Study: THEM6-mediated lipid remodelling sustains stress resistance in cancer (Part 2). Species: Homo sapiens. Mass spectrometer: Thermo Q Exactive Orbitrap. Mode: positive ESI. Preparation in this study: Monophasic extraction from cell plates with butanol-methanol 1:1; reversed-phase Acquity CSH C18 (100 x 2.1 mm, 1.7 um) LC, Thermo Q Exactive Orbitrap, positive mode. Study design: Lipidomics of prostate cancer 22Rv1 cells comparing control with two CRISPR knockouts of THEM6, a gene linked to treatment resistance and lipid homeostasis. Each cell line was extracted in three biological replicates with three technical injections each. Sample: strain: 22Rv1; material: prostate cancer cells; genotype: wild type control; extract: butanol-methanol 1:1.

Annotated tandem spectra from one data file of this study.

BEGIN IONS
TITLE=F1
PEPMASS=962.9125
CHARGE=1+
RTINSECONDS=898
88.1123 999
102.1278 412
151.8378 74
209.8429 72
243.2340 64
708.9600 77
736.6477 98 C45H86NO6+
END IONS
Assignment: The ion is C61H120NO6+. Class: Glycerolipids.

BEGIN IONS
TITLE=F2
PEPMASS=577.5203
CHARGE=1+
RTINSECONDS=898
57.0703 113 C4H9+
69.0700 81 C5H9+
81.0702 97 C6H9+
83.0857 85 C6H11+
85.1013 112 C6H13+
95.0857 302 C7H11+
97.1014 74 C7H13+
109.1011 97 C8H13+
260.9666 69
549.6486 82
577.5187 999 C37H69O4+ (precursor)
END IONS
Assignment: The ion is C37H69O4+. Class: Glycerolipids.

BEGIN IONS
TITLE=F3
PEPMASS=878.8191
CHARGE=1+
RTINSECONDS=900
171.9109 136
320.9671 119
379.2618 133
431.8807 114
448.7089 123
577.5166 706
579.5333 999 C37H71O4+
605.5511 850 C39H73O4+
END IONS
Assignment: Level 3: TG 52:1 | C55H104O6 | [M+NH4]+.

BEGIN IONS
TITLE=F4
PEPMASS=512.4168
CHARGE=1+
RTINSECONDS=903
54.9423 36
59.0607 52
89.0598 778 C4H9O2+
133.0862 999 C6H13O3+
160.8461 56
177.1128 283 C8H17O4+
197.9429 55
239.1525 51
252.2953 56
256.2641 196 C16H34NO+
283.1763 105 C12H27O7+
327.2018 797 C14H31O8+
454.5406 65
493.0060 49
END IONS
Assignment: C26H58NO8+; most likely C26H54O8 as [M+NH4]+. No structure assigned. Class: Organooxygen compounds.
Structure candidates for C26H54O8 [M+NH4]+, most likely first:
30% Dodecylheptaglycol, CCCCCCCCCCCCOCCOCCOCCOCCOCCOCCOCCO
5% CCCCCCCCCCC(C)OCCOCCOCCOCCOCCOCCOCCO (in silico)
65% none of these

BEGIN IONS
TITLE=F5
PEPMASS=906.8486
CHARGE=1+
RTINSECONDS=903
81.9953 61
88.1123 999
103.0749 68 C5H11O2+
109.1005 82 C8H13+
130.0789 70
225.8617 72
577.5150 138
579.5353 162 C37H71O4+
605.5461 509
607.5643 392 C39H75O4+
633.5782 285
END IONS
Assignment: The ion is C57H112NO6+.

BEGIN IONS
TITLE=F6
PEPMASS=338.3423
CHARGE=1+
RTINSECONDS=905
57.0702 70 C4H9+
69.0701 118 C5H9+
71.0856 61 C5H11+
81.0698 77 C6H9+
83.0856 192 C6H11+
85.1015 42 C6H13+
95.0858 77 C7H11+
97.1012 222 C7H13+
109.1010 76 C8H13+
111.0804 53 C7H11O+
111.1171 149 C8H15+
121.1016 41 C9H13+
123.1167 78 C9H15+
128.1069 47 C7H14NO+
135.1172 54 C10H15+
142.1233 51 C8H16NO+
149.1327 46 C11H17+
163.1473 43
205.1961 41
303.3046 271 C22H39+
321.3157 308 C22H41O+
338.3417 999 C22H44NO+ (precursor)
END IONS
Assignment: C22H44NO+; most likely C22H43NO as [M+H]+. No structure assigned. Class: Fatty Acyls.

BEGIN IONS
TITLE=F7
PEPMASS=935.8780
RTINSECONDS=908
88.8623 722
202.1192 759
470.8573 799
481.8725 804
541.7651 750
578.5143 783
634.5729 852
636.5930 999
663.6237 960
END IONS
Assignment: Unknown.

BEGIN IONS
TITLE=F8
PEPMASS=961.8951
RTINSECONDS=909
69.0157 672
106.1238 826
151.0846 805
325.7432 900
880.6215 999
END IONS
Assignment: Unassigned.
